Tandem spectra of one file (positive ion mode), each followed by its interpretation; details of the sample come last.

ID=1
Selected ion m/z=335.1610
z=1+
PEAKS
x=257.1285 y=1.00 <C15H17N2O2+ (loss of C2H6O3)>
x=285.1234 y=0.85 <C16H17N2O3+ (loss of CH6O2)>
x=303.1341 y=0.77 <C16H19N2O4+ (loss of CH4O)>
x=210.1127 y=0.31 <C11H16NO3+>
x=286.1269 y=0.18
x=258.1322 y=0.16
x=304.1378 y=0.15
x=243.1130 y=0.13 <C14H15N2O2+ (loss of C3H8O3)>
x=229.1331 y=0.07 <C14H17N2O+>
x=259.1450 y=0.07 <C15H19N2O2+ (loss of C2H4O3)>
//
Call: Likely formula C17H22N2O5 ([M+H]+, ion C17H23N2O5+). (p = 0.98). It comes off at 3.3 min.

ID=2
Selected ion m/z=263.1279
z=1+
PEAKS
x=203.1071 y=1.00 <C13H15O2+ (loss of C2H4O2)>
x=204.1103 y=0.17
x=161.0598 y=0.14 <C10H9O2+>
x=191.0706 y=0.06 <C11H11O3+ (loss of C4H8O)>
//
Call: The ion is C15H19O4+. (p = 1.00). It comes off at 3.3 min.

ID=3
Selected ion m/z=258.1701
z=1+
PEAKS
x=155.1068 y=1.00 <C9H15O2+>
x=86.0602 y=0.60 <C4H8NO+>
x=95.0856 y=0.50 <C7H11+>
x=104.0707 y=0.43 <C4H10NO2+>
x=137.0965 y=0.27 <C9H13O+>
x=109.1013 y=0.25 <C8H13+>
x=119.0858 y=0.23 <C9H11+>
x=240.1593 y=0.16 <C13H22NO3+ (loss of H2O)>
x=168.0891 y=0.12
x=156.1100 y=0.12
x=93.0699 y=0.12 <C7H9+>
x=258.1698 y=0.11 <precursor>
x=87.0442 y=0.10 <C4H7O2+>
x=225.1487 y=0.10
//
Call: Likely formula C13H23NO4 ([M+H]+, ion C13H24NO4+). (p = 0.88). It comes off at 3.3 min.

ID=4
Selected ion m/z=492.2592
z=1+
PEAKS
x=99.0441 y=1.00 <C5H7O2+>
x=475.2328 y=0.57 <C26H35O8+ (loss of NH3)>
x=71.0494 y=0.31 <C4H7O+>
x=457.2221 y=0.29 <C26H33O7+ (loss of H2O + NH3)>
x=476.2363 y=0.21
x=269.1538 y=0.20 <C18H21O2+>
x=202.0843 y=0.17
x=201.1279 y=0.10 <C14H17O+>
x=359.1851 y=0.10 <C21H27O5+>
x=458.2259 y=0.09
x=243.1744 y=0.09 <C17H23O+>
x=89.0597 y=0.08 <C4H9O2+>
x=247.1329 y=0.08 <C15H19O3+>
x=411.2170 y=0.07 <C25H31O5+ (loss of CH7NO3)>
//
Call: Likely formula C26H34O8 ([M+NH4]+, ion C26H38NO8+). (p = 0.91). It comes off at 3.4 min.

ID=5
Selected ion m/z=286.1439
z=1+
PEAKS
x=286.1437 y=1.00 <precursor>
x=268.1335 y=0.18 <C17H18NO2+ (loss of H2O)>
x=240.1383 y=0.12 <C16H18NO+ (loss of CH2O2)>
x=186.0915 y=0.11 <C12H12NO+>
x=228.1594 y=0.10
x=99.0442 y=0.09 <C5H7O2+>
x=141.0702 y=0.09 <C11H9+>
x=222.1277 y=0.09 <C16H16N+ (loss of CH2O2 + H2O)>
x=269.1364 y=0.08
x=107.0856 y=0.08 <C8H11+>
x=121.1014 y=0.08 <C9H13+>
x=95.0855 y=0.08 <C7H11+>
x=233.1543 y=0.07
x=81.0699 y=0.07 <C6H9+>
//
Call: The ion is C17H20NO3+. (p = 0.97). It comes off at 3.4 min.

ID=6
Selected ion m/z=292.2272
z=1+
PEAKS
x=292.2272 y=1.00 <precursor>
x=274.2166 y=0.17 <C18H28NO+ (loss of H2O)>
x=168.1022 y=0.07 <C9H14NO2+>
x=275.2203 y=0.04
x=107.0857 y=0.04 <C8H11+>
x=127.1120 y=0.04 <C8H15O+>
x=105.0700 y=0.03 <C8H9+>
x=125.0964 y=0.03 <C8H13O+>
x=189.1280 y=0.02 <C13H17O+>
x=193.1594 y=0.02 <C13H21O+ (loss of C5H9NO)>
x=123.0807 y=0.02 <C8H11O+>
x=175.1485 y=0.02 <C13H19+>
x=275.2003 y=0.02 <C18H27O2+ (loss of NH3)>
x=133.1015 y=0.02 <C10H13+>
//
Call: Likely formula C18H29NO2 ([M+H]+, ion C18H30NO2+). (p = 0.85). It comes off at 3.5 min.

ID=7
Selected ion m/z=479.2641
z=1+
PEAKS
x=99.0441 y=1.00 <C5H7O2+>
x=247.1693 y=0.77 <C16H23O2+>
x=71.0494 y=0.32 <C4H7O+>
x=407.2216 y=0.23 <C26H31O4+ (loss of H8O4)>
x=425.2322 y=0.19 <C26H33O5+ (loss of 3 H2O)>
x=205.1226 y=0.19 <C13H17O2+>
x=229.1588 y=0.18 <C16H21O+>
x=248.1726 y=0.15
x=159.1168 y=0.15 <C12H15+>
x=187.1485 y=0.14 <C14H19+>
x=119.0858 y=0.13 <C9H11+>
x=69.0702 y=0.13 <C5H9+>
x=183.1172 y=0.13 <C14H15+>
x=207.1382 y=0.12 <C13H19O2+>
//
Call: The ion is C26H39O8+. (p = 0.99). It comes off at 3.5 min.

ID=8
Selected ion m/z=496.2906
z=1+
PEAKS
x=99.0441 y=1.00 <C5H7O2+>
x=247.1693 y=0.77 <C16H23O2+>
x=479.2640 y=0.50 <C26H39O8+ (loss of NH3)>
x=425.2324 y=0.39 <C26H33O5+ (loss of H9NO3)>
x=71.0495 y=0.30 <C4H7O+>
x=407.2218 y=0.29 <C26H31O4+ (loss of H11NO4)>
x=461.2535 y=0.27 <C26H37O7+ (loss of H2O + NH3)>
x=229.1588 y=0.19 <C16H21O+>
x=205.1226 y=0.17 <C13H17O2+>
x=480.2674 y=0.16
x=248.1725 y=0.16
x=187.1485 y=0.14 <C14H19+>
x=426.2355 y=0.13
x=159.1169 y=0.12 <C12H15+>
//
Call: Likely formula C26H38O8 ([M+NH4]+, ion C26H42NO8+). (p = 0.98). It comes off at 3.5 min.

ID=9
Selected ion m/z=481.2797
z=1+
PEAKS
x=99.0441 y=1.00 <C5H7O2+>
x=71.0494 y=0.28 <C4H7O+>
x=139.0757 y=0.25 <C8H11O2+>
x=463.2690 y=0.19 <C26H39O7+ (loss of H2O)>
x=133.1015 y=0.17 <C10H13+>
x=59.0496 y=0.17 <C3H7O+>
x=427.2478 y=0.17 <C26H35O5+ (loss of 3 H2O)>
x=159.1169 y=0.15 <C12H15+>
x=173.0964 y=0.14 <C12H13O+>
x=367.1905 y=0.14 <C23H27O4+>
x=171.1170 y=0.13 <C13H15+>
x=481.2799 y=0.13 <precursor>
x=107.0857 y=0.13 <C8H11+>
x=409.2376 y=0.13 <C26H33O4+ (loss of H8O4)>
//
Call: Ion formula probably C26H41O8+. (p = 0.84). It comes off at 3.6 min.

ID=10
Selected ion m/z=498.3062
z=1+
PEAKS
x=99.0441 y=1.00 <C5H7O2+>
x=481.2797 y=0.86 <C26H41O8+ (loss of NH3)>
x=463.2691 y=0.57 <C26H39O7+ (loss of H2O + NH3)>
x=427.2480 y=0.31 <C26H35O5+ (loss of H9NO3)>
x=482.2829 y=0.27
x=139.0757 y=0.25 <C8H11O2+>
x=71.0494 y=0.23 <C4H7O+>
x=464.2725 y=0.20
x=409.2376 y=0.19 <C26H33O4+ (loss of H11NO4)>
x=367.1906 y=0.17 <C23H27O4+>
x=59.0496 y=0.16 <C3H7O+>
x=173.0963 y=0.16 <C12H13O+>
x=133.1014 y=0.14 <C10H13+>
x=445.2586 y=0.14 <C26H37O6+ (loss of 2 H2O + NH3)>
//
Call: Likely formula C26H40O8 ([M+NH4]+, ion C26H44NO8+). (p = 0.87). It comes off at 3.6 min.

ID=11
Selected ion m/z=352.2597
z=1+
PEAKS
x=182.1180 y=1.00 <C10H16NO2+>
x=307.2017 y=0.35 <C17H27N2O3+ (loss of C2H7N)>
x=247.1806 y=0.19 <C15H23N2O+>
x=122.0966 y=0.19 <C8H12N+>
x=164.1072 y=0.11 <C10H14NO+>
x=183.1214 y=0.10
x=308.2051 y=0.08
x=126.0917 y=0.04 <C7H12NO+>
//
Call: Ion formula probably C19H34N3O3+. (p = 0.82). It comes off at 3.7 min.

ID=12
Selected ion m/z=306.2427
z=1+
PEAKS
x=306.2427 y=1.00 <precursor>
x=80.0496 y=0.23 <C5H6N+>
x=180.1021 y=0.04 <C10H14NO2+>
x=182.1178 y=0.04 <C10H16NO2+>
x=181.1054 y=0.03
x=69.0702 y=0.02 <C5H9+>
x=83.0857 y=0.02 <C6H11+>
x=81.0530 y=0.01
x=122.0966 y=0.01 <C8H12N+>
x=55.0547 y=0.01 <C4H7+>
x=57.0703 y=0.01 <C4H9+>
x=97.1012 y=0.01 <C7H13+>
//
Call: The ion is C19H32NO2+. (p = 1.00). It comes off at 3.8 min.

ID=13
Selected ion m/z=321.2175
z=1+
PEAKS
x=196.1337 y=1.00 <C11H18NO2+>
x=136.1124 y=0.31 <C9H14N+>
x=261.1961 y=0.15 <C16H25N2O+ (loss of C2H4O2)>
x=197.1370 y=0.14
x=321.2179 y=0.10 <precursor>
x=178.1229 y=0.09 <C11H16NO+>
x=126.0916 y=0.08 <C7H12NO+>
x=197.0127 y=0.06
x=83.0857 y=0.04 <C6H11+>
//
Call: Ion formula probably C18H29N2O3+. (p = 0.81). It comes off at 3.8 min.

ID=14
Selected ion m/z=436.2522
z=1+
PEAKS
x=227.1280 y=1.00 <C12H19O4+>
x=213.1124 y=0.96 <C11H17O4+>
x=401.2173 y=0.74 <C20H33O8+ (loss of H2O + NH3)>
x=130.0655 y=0.55
x=125.0964 y=0.45 <C8H13O+>
x=83.0857 y=0.41 <C6H11+>
x=245.1382 y=0.40 <C12H21O5+>
x=175.0967 y=0.34 <C8H15O4+>
x=189.1125 y=0.30 <C9H17O4+>
x=111.0806 y=0.26 <C7H11O+>
x=231.1224 y=0.26 <C11H19O5+>
x=144.0448 y=0.23
x=97.1012 y=0.20 <C7H13+>
x=166.0866 y=0.18 <C9H12NO2+>
//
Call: The ion is C20H38NO9+. (p = 0.93). It comes off at 3.9 min.

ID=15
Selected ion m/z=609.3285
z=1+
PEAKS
x=301.1546 y=1.00 <C17H21N2O3+>
x=180.1021 y=0.69 <C10H14NO2+>
x=305.1489 y=0.28 <C16H21N2O4+>
x=302.1578 y=0.28
x=287.1393 y=0.15 <C16H19N2O3+>
x=168.1022 y=0.15 <C9H14NO2+>
x=293.1861 y=0.10 <C16H25N2O3+>
x=181.1054 y=0.09
x=150.0916 y=0.07 <C9H12NO+>
x=273.1601 y=0.05 <C16H21N2O2+>
x=303.1608 y=0.04
//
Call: Likely formula C33H44N4O7 ([M+H]+, ion C33H45N4O7+). Class: Tetrapyrroles and derivatives. (p = 0.96). It comes off at 4.0 min.

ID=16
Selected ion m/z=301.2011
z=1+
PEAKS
x=201.1642 y=1.00 <C15H21+>
x=95.0856 y=0.89 <C7H11+>
x=81.0701 y=0.88 <C6H9+>
x=237.1849 y=0.84 <C15H25O2+ (loss of CH2O2 + H2O)>
x=219.1743 y=0.75 <C15H23O+ (loss of CH6O4)>
x=109.1014 y=0.62 <C8H13+>
x=121.1013 y=0.42 <C9H13+>
x=67.0546 y=0.33 <C5H7+>
x=135.1172 y=0.31 <C10H15+>
x=123.1170 y=0.25 <C9H15+>
x=265.1797 y=0.23 <C16H25O3+ (loss of 2 H2O)>
x=119.0858 y=0.22 <C9H11+>
x=137.0963 y=0.22 <C9H13O+>
x=123.0806 y=0.20 <C8H11O+>
//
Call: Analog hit: a known compound | O=C(O)CCCCCCCCCCC(=O)CCCCC(=O)O | [M+H]+ | delta -14.0157 | -CH2. (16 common, 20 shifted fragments) Likely C16H28O5, observed as [M+H]+. Suggests one CH2 fewer (demethylated form or lower homolog). Treat the relationship as a lead only. It comes off at 4.1 min.

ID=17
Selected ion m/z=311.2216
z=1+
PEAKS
x=293.2110 y=1.00 <C18H29O3+ (loss of H2O)>
x=95.0856 y=0.51 <C7H11+>
x=109.1013 y=0.47 <C8H13+>
x=81.0700 y=0.44 <C6H9+>
x=277.2160 y=0.42
x=71.0858 y=0.37 <C5H11+>
x=67.0546 y=0.35 <C5H7+>
x=93.0699 y=0.35 <C7H9+>
x=139.1121 y=0.35 <C9H15O+>
x=151.1119 y=0.32 <C10H15O+>
x=295.2263 y=0.31
x=119.0857 y=0.30 <C9H11+>
x=155.1067 y=0.30
x=99.0804 y=0.29 <C6H11O+>
//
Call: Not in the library, but it fragments like FA 18:2;O offset by +13.9793 = +O -H2. 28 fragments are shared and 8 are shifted. That gives C18H30O4 ([M+H]+). The formula is firmer than the structure. It comes off at 4.1 min.

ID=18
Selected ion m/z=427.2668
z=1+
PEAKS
x=427.2666 y=1.00 <precursor>
x=95.0856 y=0.11 <C7H11+>
x=119.0858 y=0.11 <C9H11+>
x=107.0857 y=0.11 <C8H11+>
x=109.1013 y=0.07 <C8H13+>
x=133.1015 y=0.07 <C10H13+>
x=81.0700 y=0.06 <C6H9+>
x=69.0702 y=0.06 <C5H9+>
x=123.0806 y=0.06 <C8H11O+>
x=289.7982 y=0.05
x=95.0495 y=0.05 <C6H7O+>
x=254.0046 y=0.05
x=326.1770 y=0.05
x=354.0933 y=0.05
//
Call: Likely formula C21H40O7 ([M+Na]+, ion C21H40NaO7+). Class: Fatty Acyls. This ion alone may not settle the call. (p = 0.92). It comes off at 4.2 min.

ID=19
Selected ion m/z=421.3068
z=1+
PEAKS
x=403.2954 y=1.00 <C24H39N2O3+ (loss of H2O)>
x=114.0916 y=0.46 <C6H12NO+>
x=131.1182 y=0.28 <C6H15N2O+>
x=404.2992 y=0.25
x=81.0700 y=0.20 <C6H9+>
x=273.1851 y=0.20 <C18H25O2+>
x=90.9767 y=0.16
x=67.0546 y=0.15 <C5H7+>
x=344.2593 y=0.15 <C22H34NO2+ (loss of C2H7NO2)>
x=255.1742 y=0.15
x=133.1016 y=0.15 <C10H13+>
x=175.0758 y=0.13 <C11H11O2+>
x=135.0809 y=0.12 <C9H11O+>
x=163.0755 y=0.12 <C10H11O2+>
//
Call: Likely formula C24H40N2O4 ([M+H]+, ion C24H41N2O4+). (p = 0.80). It comes off at 4.5 min.

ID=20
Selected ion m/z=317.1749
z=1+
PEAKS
x=317.1747 y=1.00 <precursor>
x=179.0704 y=0.68 <C10H11O3+>
x=219.1017 y=0.22 <C13H15O3+ (loss of C6H10O)>
x=113.0598 y=0.20 <C6H9O2+>
x=97.1012 y=0.20 <C7H13+>
x=83.0857 y=0.14 <C6H11+>
x=133.0650 y=0.13 <C9H9O+>
x=81.0700 y=0.13 <C6H9+>
x=97.0650 y=0.12 <C6H9O+>
x=99.0441 y=0.10 <C5H7O2+>
x=101.0596 y=0.10 <C5H9O2+>
x=111.1170 y=0.10 <C8H15+>
x=95.0857 y=0.09 <C7H11+>
x=299.1645 y=0.08 <C19H23O3+ (loss of H2O)>
//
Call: The ion is C19H25O4+. (p = 0.98). It comes off at 4.6 min.

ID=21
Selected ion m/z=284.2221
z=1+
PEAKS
x=284.2219 y=1.00 <precursor>
x=256.2274 y=0.74 <C15H30NO2+ (loss of CO)>
x=266.2114 y=0.33 <C16H28NO2+ (loss of H2O)>
x=80.9480 y=0.25
x=95.0856 y=0.25 <C7H11+>
x=238.2165 y=0.22 <C15H28NO+ (loss of CH2O2)>
x=149.0600 y=0.17 <C9H9O2+>
x=257.2305 y=0.16
x=69.0702 y=0.15 <C5H9+>
x=201.0551 y=0.15
x=67.0546 y=0.13 <C5H7+>
x=109.1013 y=0.12 <C8H13+>
x=81.0702 y=0.11 <C6H9+>
x=83.0856 y=0.11 <C6H11+>
//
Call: The ion is C16H30NO3+. (p = 0.97). It comes off at 4.7 min.

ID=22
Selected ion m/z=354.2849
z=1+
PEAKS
x=103.0754 y=1.00 <C5H11O2+>
x=59.0496 y=0.19 <C3H7O+>
x=87.0442 y=0.10 <C4H7O2+>
x=337.2528 y=0.07
x=104.0788 y=0.05
//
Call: Likely formula C17H36O6 ([M+NH4]+, ion C17H40NO6+). Class: Organooxygen compounds. (p = 0.91). It comes off at 5.0 min.
Candidates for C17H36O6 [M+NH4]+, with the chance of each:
- CCCCOCCOCCOCOCCOCCOCCCC, p=0.42
- something else, p=0.58

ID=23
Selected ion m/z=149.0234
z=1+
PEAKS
x=149.0236 y=1.00 <precursor>
x=105.0337 y=0.31 <C7H5O+ (loss of CO2)>
x=128.0195 y=0.21
x=121.0287 y=0.16 <C7H5O2+ (loss of CO)>
x=100.0245 y=0.10
x=110.0088 y=0.05
x=82.0140 y=0.04
x=86.9928 y=0.03
x=105.0034 y=0.03
x=121.0399 y=0.03
x=108.9043 y=0.03
x=106.0371 y=0.03
x=80.9480 y=0.03
x=93.0335 y=0.02 <C6H5O+ (loss of C2O2)>
//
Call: The ion is C8H5O3+. (p = 1.00). It comes off at 5.8 min.

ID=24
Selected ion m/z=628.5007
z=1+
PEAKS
x=89.0598 y=1.00 <C4H9O2+>
x=133.0862 y=0.51 <C6H13O3+>
x=71.0858 y=0.40 <C5H11+>
x=57.0704 y=0.40 <C4H9+>
x=85.1013 y=0.31 <C6H13+>
x=103.0391 y=0.14 <C4H7O3+>
x=87.0442 y=0.14 <C4H7O2+>
x=177.1122 y=0.10 <C8H17O4+>
x=117.0912 y=0.09 <C6H13O2+>
x=72.0892 y=0.06
x=624.6895 y=0.06
x=126.0984 y=0.05
x=502.2799 y=0.05
x=109.8572 y=0.05
//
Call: Likely formula C32H66O10 ([M+NH4]+, ion C32H70NO10+). Class: Organooxygen compounds. (p = 0.94). It comes off at 6.2 min.
Candidates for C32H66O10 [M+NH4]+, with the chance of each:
- CCCCCCCCCCCCCCOCCOCCOCCOCCOCCOCCOCCOCCOCCO, p=0.50
- something else, p=0.50

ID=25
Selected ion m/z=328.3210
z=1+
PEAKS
x=104.1071 y=1.00 <C5H14NO+>
x=328.3211 y=0.22 <precursor>
x=86.0965 y=0.14
x=69.0702 y=0.11 <C5H9+>
x=105.1104 y=0.06
x=95.0856 y=0.04 <C7H11+>
//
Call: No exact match. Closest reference: Pentadecanoyl Ethanolamide, CCCCCCCCCCCCCCC(=O)NCCO ([M+H]+ 286.2741), shifted by +42.0470 (+C3H6). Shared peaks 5, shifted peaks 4. Formula C20H41NO2, [M+H]+. Probably C3H6 more (longer chain); the site is not known. The link is tentative. It comes off at 6.4 min.

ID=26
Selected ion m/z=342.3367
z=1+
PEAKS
x=104.1071 y=1.00 <C5H14NO+>
x=342.3368 y=0.16 <precursor>
x=86.0965 y=0.13 <C5H12N+>
x=69.0702 y=0.11 <C5H9+>
x=105.1105 y=0.05
//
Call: Likely formula C21H43NO2 ([M+H]+, ion C21H44NO2+). (p = 0.95). It comes off at 6.7 min.
Candidates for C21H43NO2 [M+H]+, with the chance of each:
- N-[(2R)-1-hydroxy-3-methylbutan-2-yl]hexadecanamide, CCCCCCCCCCCCCCCC(=O)NC(CO)C(C)C, p=0.30
- something else, p=0.70
